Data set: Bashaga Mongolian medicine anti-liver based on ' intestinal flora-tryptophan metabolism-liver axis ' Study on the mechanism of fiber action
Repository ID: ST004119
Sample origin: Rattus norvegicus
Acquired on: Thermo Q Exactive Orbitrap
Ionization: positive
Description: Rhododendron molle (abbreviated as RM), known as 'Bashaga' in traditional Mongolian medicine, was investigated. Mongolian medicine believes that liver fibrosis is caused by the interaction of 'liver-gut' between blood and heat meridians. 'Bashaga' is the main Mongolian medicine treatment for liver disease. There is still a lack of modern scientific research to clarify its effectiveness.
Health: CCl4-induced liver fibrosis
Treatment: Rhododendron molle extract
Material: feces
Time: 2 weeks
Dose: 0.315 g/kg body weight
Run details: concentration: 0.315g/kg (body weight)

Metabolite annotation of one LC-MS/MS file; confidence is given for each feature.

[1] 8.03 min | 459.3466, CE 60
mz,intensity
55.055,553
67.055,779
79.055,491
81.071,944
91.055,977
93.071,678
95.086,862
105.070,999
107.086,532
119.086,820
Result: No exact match. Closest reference: a known compound, CC(C(O)C=CC(C)(C)O)C1CCC2(C)C3C(=O)C=C4C(CCC(O)C4(C)C)C3(C)CCC12C ([M+H]+ 473.3625), shifted by -14.0157 (-CH2). 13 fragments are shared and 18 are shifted. That gives C29H46O4 ([M+H]+). Most simply one CH2 fewer (demethylated form or lower homolog), position undetermined. The scaffold is a hypothesis.
Peak formulas, by exact mass: 55.055: C4H7+; 67.055: C5H7+; 79.055: C6H7+; 81.071: C6H9+; 91.055: C7H7+; 93.071: C7H9+; 95.086: C7H11+; 105.070: C8H9+; 107.086: C8H11+; 119.086: C9H11+

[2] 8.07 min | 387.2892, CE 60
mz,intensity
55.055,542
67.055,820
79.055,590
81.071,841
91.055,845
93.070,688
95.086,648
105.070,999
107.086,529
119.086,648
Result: Ion formula C25H39O3+; adduct and structure open.
Peak formulas, by exact mass: 55.055: C4H7+; 67.055: C5H7+; 79.055: C6H7+; 81.071: C6H9+; 91.055: C7H7+; 93.070: C7H9+; 95.086: C7H11+; 105.070: C8H9+; 107.086: C8H11+; 119.086: C9H11+

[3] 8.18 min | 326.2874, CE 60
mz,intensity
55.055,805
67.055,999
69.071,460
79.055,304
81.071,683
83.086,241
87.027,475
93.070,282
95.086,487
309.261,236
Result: Ion formula C20H40NS+; adduct and structure open.
Peak formulas, by exact mass: 55.055: C4H7+; 67.055: C5H7+; 69.071: C5H9+; 79.055: C6H7+; 81.071: C6H9+; 83.086: C6H11+; 87.027: C4H7S+; 93.070: C7H9+; 95.086: C7H11+

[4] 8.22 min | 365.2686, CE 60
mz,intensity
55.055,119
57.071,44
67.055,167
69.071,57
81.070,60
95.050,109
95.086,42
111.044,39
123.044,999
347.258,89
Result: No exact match. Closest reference: [1-(3,5-dihydroxyphenyl)-12-hydroxytridecan-2-yl] acetate, CC(=O)OC(CCCCCCCCCC(C)O)Cc1cc(O)cc(O)c1 ([M+H]+ 367.2479), shifted by -1.9793 (+CH2 -O). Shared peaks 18, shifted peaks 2. Ion C22H37O4+, neutral C22H36O4. The link is tentative.
Peak formulas, by exact mass: 55.055: C4H7+; 57.071: C4H9+; 67.055: C5H7+; 69.071: C5H9+; 81.070: C6H9+; 95.050: C6H7O+; 95.086: C7H11+; 123.044: C7H7O2+

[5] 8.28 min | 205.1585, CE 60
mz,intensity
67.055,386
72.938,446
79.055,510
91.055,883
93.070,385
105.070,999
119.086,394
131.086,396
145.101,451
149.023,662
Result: Ion formula C14H21O+; adduct and structure open.
Peak formulas, by exact mass: 67.055: C5H7+; 79.055: C6H7+; 91.055: C7H7+; 93.070: C7H9+; 105.070: C8H9+; 119.086: C9H11+ (loss of C5H10O); 131.086: C10H11+ (loss of C4H10O); 145.101: C11H13+ (loss of C3H8O)

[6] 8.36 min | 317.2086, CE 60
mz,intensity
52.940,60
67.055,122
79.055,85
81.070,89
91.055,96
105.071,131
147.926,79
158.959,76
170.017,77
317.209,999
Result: Ion formula C18H30NaO3+; adduct and structure open. This ion alone may not settle the call.
Peak formulas, by exact mass: 67.055: C5H7+; 79.055: C6H7+; 81.070: C6H9+; 91.055: C7H7+; 105.071: C8H9+; 317.209: precursor

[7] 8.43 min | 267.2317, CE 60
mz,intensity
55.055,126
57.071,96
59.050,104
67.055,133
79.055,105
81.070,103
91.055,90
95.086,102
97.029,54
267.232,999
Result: Ion formula C17H31O2+; adduct and structure open.
Peak formulas, by exact mass: 55.055: C4H7+; 57.071: C4H9+; 59.050: C3H7O+; 67.055: C5H7+; 79.055: C6H7+; 81.070: C6H9+; 91.055: C7H7+; 95.086: C7H11+; 97.029: C5H5O2+; 267.232: precursor

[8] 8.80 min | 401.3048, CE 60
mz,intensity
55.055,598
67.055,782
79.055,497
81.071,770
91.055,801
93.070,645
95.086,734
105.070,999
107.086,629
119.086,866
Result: Level 3: related to the [M+H]+ ion of Trametenolic acid, CC(C)=CCCC(C(=O)O)C1CCC2(C)C3=C(CCC12C)C1(C)CCC(O)C(C)(C)C1CC3, with -C4H8 (-56.0626 Da). 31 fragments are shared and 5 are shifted. So [M+H]+ of C26H40O3. The formula is firmer than the structure.
Peak formulas, by exact mass: 55.055: C4H7+; 67.055: C5H7+; 79.055: C6H7+; 81.071: C6H9+; 91.055: C7H7+; 93.070: C7H9+; 95.086: C7H11+; 105.070: C8H9+; 107.086: C8H11+; 119.086: C9H11+

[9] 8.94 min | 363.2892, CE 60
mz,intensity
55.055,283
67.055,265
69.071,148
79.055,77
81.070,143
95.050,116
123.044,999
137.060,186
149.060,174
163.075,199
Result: Ion formula C23H39O3+; adduct and structure open.
Peak formulas, by exact mass: 55.055: C4H7+; 67.055: C5H7+; 69.071: C5H9+; 79.055: C6H7+; 81.070: C6H9+; 95.050: C6H7O+; 123.044: C7H7O2+; 137.060: C8H9O2+; 149.060: C9H9O2+; 163.075: C10H11O2+

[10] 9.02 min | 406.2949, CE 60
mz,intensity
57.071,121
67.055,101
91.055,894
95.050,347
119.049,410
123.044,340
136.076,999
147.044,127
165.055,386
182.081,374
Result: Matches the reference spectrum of Tyr-C15:0. Formula C24H39NO4, ion [M+H]+, structure CCCCCCCCCCCCCCC(=O)NC(Cc1ccc(O)cc1)C(=O)O. Chain isomers are possible. Class: Organic acids and derivatives / Carboxylic acids and derivatives.
Peak formulas, by exact mass: 57.071: C4H9+; 67.055: C5H7+; 91.055: C7H7+; 95.050: C6H7O+; 119.049: C8H7O+; 123.044: C7H7O2+; 136.076: C8H10NO+; 147.044: C9H7O2+; 165.055: C9H9O3+; 182.081: C9H12NO3+

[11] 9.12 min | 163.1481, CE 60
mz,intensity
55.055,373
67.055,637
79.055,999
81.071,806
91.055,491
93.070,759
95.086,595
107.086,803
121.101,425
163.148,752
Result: Ion formula C12H19+; adduct and structure open.
Peak formulas, by exact mass: 55.055: C4H7+; 67.055: C5H7+ (loss of C7H12); 79.055: C6H7+ (loss of C6H12); 81.071: C6H9+ (loss of C6H10); 91.055: C7H7+ (loss of C5H12); 93.070: C7H9+ (loss of C5H10); 95.086: C7H11+ (loss of C5H8); 107.086: C8H11+ (loss of C4H8); 121.101: C9H13+ (loss of C3H6); 163.148: precursor

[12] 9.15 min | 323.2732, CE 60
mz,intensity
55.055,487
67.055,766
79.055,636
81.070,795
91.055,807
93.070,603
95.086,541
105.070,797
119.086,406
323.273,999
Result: Ion formula C24H35+; adduct and structure open. This ion alone may not settle the call.
Peak formulas, by exact mass: 55.055: C4H7+; 67.055: C5H7+; 79.055: C6H7+; 81.070: C6H9+; 91.055: C7H7+; 93.070: C7H9+; 95.086: C7H11+; 105.070: C8H9+; 119.086: C9H11+; 323.273: precursor

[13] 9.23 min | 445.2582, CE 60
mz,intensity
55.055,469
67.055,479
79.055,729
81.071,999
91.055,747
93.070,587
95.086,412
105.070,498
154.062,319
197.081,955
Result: Ion formula C26H37O6+; adduct and structure open.
Peak formulas, by exact mass: 55.055: C4H7+; 67.055: C5H7+; 79.055: C6H7+; 81.071: C6H9+; 91.055: C7H7+; 93.070: C7H9+; 95.086: C7H11+; 105.070: C8H9+; 154.062: C8H10O3+•; 197.081: C10H13O4+

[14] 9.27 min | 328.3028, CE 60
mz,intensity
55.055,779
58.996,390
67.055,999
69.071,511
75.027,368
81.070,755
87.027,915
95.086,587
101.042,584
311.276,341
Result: C20H42NS+; most likely C20H41NS as [M+H]+. No structure assigned.
Chance of each structure for C20H41NS [M+H]+: CCCCCCCCCCCCCCCCCC1NCCS1 (in silico) (7%); CCCCCCCCCCCCCCCCC1(C)NCCS1 (in silico) (4%); not listed (89%)
Peak formulas, by exact mass: 55.055: C4H7+; 58.996: C2H3S+; 67.055: C5H7+; 69.071: C5H9+; 75.027: C3H7S+; 81.070: C6H9+; 87.027: C4H7S+; 95.086: C7H11+; 101.042: C5H9S+

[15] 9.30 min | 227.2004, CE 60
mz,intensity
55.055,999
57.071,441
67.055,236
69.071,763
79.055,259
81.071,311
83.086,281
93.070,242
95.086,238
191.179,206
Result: Ion formula C14H27O2+; adduct and structure open.
Peak formulas, by exact mass: 55.055: C4H7+; 57.071: C4H9+; 67.055: C5H7+; 69.071: C5H9+; 79.055: C6H7+; 81.071: C6H9+; 83.086: C6H11+; 93.070: C7H9+; 95.086: C7H11+

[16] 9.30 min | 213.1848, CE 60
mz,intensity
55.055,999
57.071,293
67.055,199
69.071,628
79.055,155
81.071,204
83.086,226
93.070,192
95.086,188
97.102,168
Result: Ion formula C13H25O2+; adduct and structure open.
Peak formulas, by exact mass: 55.055: C4H7+; 57.071: C4H9+; 67.055: C5H7+; 69.071: C5H9+; 79.055: C6H7+; 81.071: C6H9+; 83.086: C6H11+; 93.070: C7H9+; 95.086: C7H11+; 97.102: C7H13+

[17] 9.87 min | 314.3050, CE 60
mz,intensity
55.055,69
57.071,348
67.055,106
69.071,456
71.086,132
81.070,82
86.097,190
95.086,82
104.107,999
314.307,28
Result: C19H40NO2+; most likely C19H39NO2 as [M+H]+. No structure assigned.
Chance of each structure for C19H39NO2 [M+H]+: N-[(2R)-1-hydroxy-3-methylbutan-2-yl]tetradecanamide, CCCCCCCCCCCCCC(=O)NC(CO)C(C)C (16%); not listed (84%)
Peak formulas, by exact mass: 55.055: C4H7+; 57.071: C4H9+; 67.055: C5H7+; 69.071: C5H9+; 71.086: C5H11+; 81.070: C6H9+; 86.097: C5H12N+; 95.086: C7H11+; 104.107: C5H14NO+; 314.307: precursor

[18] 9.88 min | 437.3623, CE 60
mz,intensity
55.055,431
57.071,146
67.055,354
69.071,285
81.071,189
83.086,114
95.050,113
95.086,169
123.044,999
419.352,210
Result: C27H49O4+; most likely C27H48O4 as [M+H]+. No structure assigned. Likely class: Fatty Acyls.
Chance of each structure for C27H48O4 [M+H]+: CCCCCCC(O)C(O)CCCCCCCCCCCCCc1cc(O)cc(O)c1 (in silico) (5%); CCCCCCCCC(O)C(O)CCCCCCCCCCCc1cc(O)cc(O)c1 (in silico) (5%); OCCCCCCCCCCCCCCCCCCCC(O)Cc1cc(O)cc(O)c1 (in silico) (3%); not listed (87%)
Peak formulas, by exact mass: 55.055: C4H7+; 57.071: C4H9+; 67.055: C5H7+; 69.071: C5H9+; 81.071: C6H9+; 83.086: C6H11+; 95.050: C6H7O+; 95.086: C7H11+; 123.044: C7H7O2+; 419.352: C27H47O3+ (loss of H2O)

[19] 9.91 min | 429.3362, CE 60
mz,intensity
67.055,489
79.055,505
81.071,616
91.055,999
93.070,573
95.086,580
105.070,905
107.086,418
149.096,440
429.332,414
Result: C28H45O3+; most likely C28H44O3 as [M+H]+. No structure assigned. Likely class: Steroids and steroid derivatives.
Chance of each structure for C28H44O3 [M+H]+: Ergosterol peroxide, CC(C)C(C)C=CC(C)C1CCC2C1(C)CCC1C23C=CC2(CC(O)CCC12C)OO3 (30%); CC(C)CCCC(C)C1CCC2C3CC(=O)C4=CC5OCOC5CC4(C)C3CCC12C (6%); CC(=O)OC1CCC2=C(C1)C(=O)CC1C2CCC2(C)C(C(C)CCCC(C)C)CCC12 (6%); not listed (58%)
Peak formulas, by exact mass: 67.055: C5H7+; 79.055: C6H7+; 81.071: C6H9+; 91.055: C7H7+; 93.070: C7H9+; 95.086: C7H11+; 105.070: C8H9+; 107.086: C8H11+; 149.096: C10H13O+

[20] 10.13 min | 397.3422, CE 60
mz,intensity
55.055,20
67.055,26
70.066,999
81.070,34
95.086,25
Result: Best ion formula, uncertain: C23H45N2O3+. Likely class: Carboxylic acids and derivatives.
Peak formulas, by exact mass: 70.066: C4H8N+

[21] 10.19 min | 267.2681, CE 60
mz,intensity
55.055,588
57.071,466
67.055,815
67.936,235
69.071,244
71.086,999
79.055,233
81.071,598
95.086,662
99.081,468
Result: Ion formula C18H35O+; adduct and structure open. Likely class: Fatty Acyls.
Peak formulas, by exact mass: 55.055: C4H7+; 57.071: C4H9+; 67.055: C5H7+; 69.071: C5H9+; 71.086: C5H11+; 79.055: C6H7+; 81.071: C6H9+; 95.086: C7H11+; 99.081: C6H11O+

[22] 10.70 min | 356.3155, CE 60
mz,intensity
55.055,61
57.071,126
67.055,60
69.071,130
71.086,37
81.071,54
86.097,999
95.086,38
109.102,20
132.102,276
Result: C21H42NO3+; most likely C21H41NO3 as [M+H]+. No structure assigned. Likely class: Carboxylic acids and derivatives.
Chance of each structure for C21H41NO3 [M+H]+: 4-methyl-2-(pentadecanoylamino)pentanoic acid, CCCCCCCCCCCCCCC(=O)NC(CC(C)C)C(=O)O (in silico) (9%); 3-methyl-2-(pentadecanoylamino)pentanoic acid, CCCCCCCCCCCCCCC(=O)NC(C(=O)O)C(C)CC (5%); not listed (86%)
Peak formulas, by exact mass: 55.055: C4H7+; 57.071: C4H9+; 67.055: C5H7+; 69.071: C5H9+; 81.071: C6H9+; 86.097: C5H12N+; 132.102: C6H14NO2+

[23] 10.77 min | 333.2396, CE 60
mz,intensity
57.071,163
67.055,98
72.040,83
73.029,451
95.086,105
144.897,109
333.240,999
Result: Ion formula C19H34NaO3+; adduct and structure open. This ion alone may not settle the call.
Peak formulas, by exact mass: 57.071: C4H9+; 67.055: C5H7+; 73.029: C3H5O2+; 95.086: C7H11+; 333.240: precursor

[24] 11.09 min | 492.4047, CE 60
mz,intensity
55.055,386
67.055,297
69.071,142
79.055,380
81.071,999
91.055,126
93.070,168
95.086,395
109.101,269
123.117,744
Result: Best ion formula, uncertain: C30H54NO4+.
Peak formulas, by exact mass: 55.055: C4H7+; 67.055: C5H7+; 69.071: C5H9+; 79.055: C6H7+; 81.071: C6H9+; 91.055: C7H7+; 93.070: C7H9+; 95.086: C7H11+; 109.101: C8H13+; 123.117: C9H15+

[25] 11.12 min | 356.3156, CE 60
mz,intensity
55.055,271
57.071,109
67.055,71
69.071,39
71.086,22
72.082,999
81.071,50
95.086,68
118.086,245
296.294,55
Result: C21H42NO3+; most likely C21H41NO3 as [M+H]+. No structure assigned. Likely class: Carboxylic acids and derivatives.
Chance of each structure for C21H41NO3 [M+H]+: N-Palmitoyl valine, CCCCCCCCCCCCCCCC(=O)NC(C(=O)O)C(C)C (30%); 2-(hexadecanoylamino)pentanoic acid, CCCCCCCCCCCCCCCC(=O)NC(CCC)C(=O)O (4%); not listed (66%)
Peak formulas, by exact mass: 55.055: C4H7+; 57.071: C4H9+; 67.055: C5H7+; 72.082: C4H10N+; 81.071: C6H9+; 95.086: C7H11+; 118.086: C5H12NO2+

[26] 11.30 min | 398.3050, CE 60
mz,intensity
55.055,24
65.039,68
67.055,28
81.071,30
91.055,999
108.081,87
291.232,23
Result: Ion formula C26H40NO2+; adduct and structure open.
Peak formulas, by exact mass: 65.039: C5H5+; 91.055: C7H7+; 108.081: C7H10N+

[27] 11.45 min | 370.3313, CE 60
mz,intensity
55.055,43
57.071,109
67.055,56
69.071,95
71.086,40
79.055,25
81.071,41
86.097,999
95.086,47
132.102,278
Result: C22H44NO3+; most likely C22H43NO3 as [M+H]+. No structure assigned. Likely class: Carboxylic acids and derivatives.
Chance of each structure for C22H43NO3 [M+H]+: Leu-C16:0, CCCCCCCCCCCCCCCC(=O)NC(CC(C)C)C(=O)O (18%); N-Palmitoyl isoleucine, CCCCCCCCCCCCCCCC(=O)NC(C(=O)O)C(C)CC (17%); 2-(hexadecanoylamino)hexanoic acid, CCCCCCCCCCCCCCCC(=O)NC(CCCC)C(=O)O (4%); not listed (61%)
Peak formulas, by exact mass: 55.055: C4H7+; 57.071: C4H9+; 67.055: C5H7+; 69.071: C5H9+; 71.086: C5H11+; 81.071: C6H9+; 86.097: C5H12N+; 95.086: C7H11+; 132.102: C6H14NO2+

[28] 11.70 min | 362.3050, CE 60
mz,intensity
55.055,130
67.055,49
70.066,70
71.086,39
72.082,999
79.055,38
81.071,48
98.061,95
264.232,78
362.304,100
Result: Ion formula C23H40NO2+; adduct and structure open. Likely class: Pyrrolidines.
Peak formulas, by exact mass: 55.055: C4H7+; 67.055: C5H7+; 70.066: C4H8N+; 72.082: C4H10N+; 81.071: C6H9+; 98.061: C5H8NO+; 264.232: C17H30NO+ (loss of C6H10O); 362.304: precursor

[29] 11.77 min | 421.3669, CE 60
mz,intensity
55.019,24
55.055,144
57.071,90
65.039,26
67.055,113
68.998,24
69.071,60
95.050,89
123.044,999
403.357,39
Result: C27H49O3+; most likely C27H48O3 as [M+H]+. No structure assigned.
Chance of each structure for C27H48O3 [M+H]+: 5-(2-hydroxyhenicosyl)benzene-1,3-diol, CCCCCCCCCCCCCCCCCCCC(O)Cc1cc(O)cc(O)c1 (in silico) (14%); (2,4-didecoxyphenyl)methanol, CCCCCCCCCCOc1ccc(CO)c(OCCCCCCCCCC)c1 (4%); CCCCCCC(O)CCCCCCCCCCCCCCc1cc(O)cc(O)c1 (in silico) (3%); not listed (79%)
Peak formulas, by exact mass: 55.055: C4H7+; 57.071: C4H9+; 67.055: C5H7+; 69.071: C5H9+; 95.050: C6H7O+; 123.044: C7H7O2+

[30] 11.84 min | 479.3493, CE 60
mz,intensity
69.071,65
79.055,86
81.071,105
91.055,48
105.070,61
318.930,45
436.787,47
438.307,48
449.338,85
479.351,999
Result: Ion formula C30H48NaO3+; adduct and structure open. This ion alone may not settle the call.
Peak formulas, by exact mass: 69.071: C5H9+; 79.055: C6H7+; 81.071: C6H9+; 91.055: C7H7+; 105.070: C8H9+; 479.351: precursor

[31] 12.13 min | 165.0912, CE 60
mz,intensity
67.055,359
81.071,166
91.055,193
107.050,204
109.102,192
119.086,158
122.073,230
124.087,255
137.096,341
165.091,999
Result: Ion formula C10H13O2+; adduct and structure open.
Chance of each structure for C10H12O2 [M+H]+: Duroquinone, CC1=C(C)C(=O)C(C)=C(C)C1=O (30%); not listed (70%)
Peak formulas, by exact mass: 67.055: C5H7+ (loss of C5H6O2); 81.071: C6H9+ (loss of C4H4O2); 91.055: C7H7+ (loss of C3H6O2); 107.050: C7H7O+ (loss of C3H6O); 109.102: C8H13+ (loss of C2O2); 119.086: C9H11+ (loss of CH2O2); 122.073: C8H10O+•; 137.096: C9H13O+ (loss of CO); 165.091: precursor

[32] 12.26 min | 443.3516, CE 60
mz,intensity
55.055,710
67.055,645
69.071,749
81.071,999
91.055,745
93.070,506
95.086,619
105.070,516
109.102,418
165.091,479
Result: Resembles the [M+H-H2O]+ spectrum of 4beta-hydroxy-cholesterol (LMST01010014) (CC(C)CCCC(C)C1CCC2C3CC=C4C(O)C(O)CCC4(C)C3CCC12C, m/z 385.3465); the precursor differs by +C2H2O2. (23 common, 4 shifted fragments) That gives C29H47O3+. The scaffold is a hypothesis.
Peak formulas, by exact mass: 55.055: C4H7+; 67.055: C5H7+; 69.071: C5H9+; 81.071: C6H9+; 91.055: C7H7+; 93.070: C7H9+; 95.086: C7H11+; 105.070: C8H9+; 109.102: C8H13+; 165.091: C10H13O2+

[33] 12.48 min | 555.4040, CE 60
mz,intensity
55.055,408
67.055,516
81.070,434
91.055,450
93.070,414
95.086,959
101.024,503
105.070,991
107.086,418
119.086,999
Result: Ion formula C35H55O5+; adduct and structure open.
Peak formulas, by exact mass: 55.055: C4H7+; 67.055: C5H7+; 81.070: C6H9+; 91.055: C7H7+; 93.070: C7H9+; 95.086: C7H11+; 101.024: C4H5O3+; 105.070: C8H9+; 107.086: C8H11+; 119.086: C9H11+

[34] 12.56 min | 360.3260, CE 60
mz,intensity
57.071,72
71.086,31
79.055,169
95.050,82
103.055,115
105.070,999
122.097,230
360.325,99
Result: C24H42NO+; most likely C24H41NO as [M+H]+. No structure assigned. Likely class: Fatty Acyls.
Chance of each structure for C24H41NO [M+H]+: C16 0 N-Acyl 2-phenylethylamine, CCCCCCCCCCCCCCCC(=O)NCCc1ccccc1 (30%); not listed (70%)
Peak formulas, by exact mass: 57.071: C4H9+; 79.055: C6H7+; 95.050: C6H7O+; 103.055: C8H7+; 105.070: C8H9+; 122.097: C8H12N+; 360.325: precursor

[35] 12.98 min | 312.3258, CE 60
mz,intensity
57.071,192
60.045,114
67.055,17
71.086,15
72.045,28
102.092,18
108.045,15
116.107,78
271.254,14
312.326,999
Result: C20H42NO+; most likely C20H41NO as [M+H]+. No structure assigned.
Peak formulas, by exact mass: 57.071: C4H9+; 60.045: C2H6NO+; 67.055: C5H7+; 71.086: C5H11+; 72.045: C3H6NO+; 102.092: C5H12NO+; 116.107: C6H14NO+; 312.326: precursor
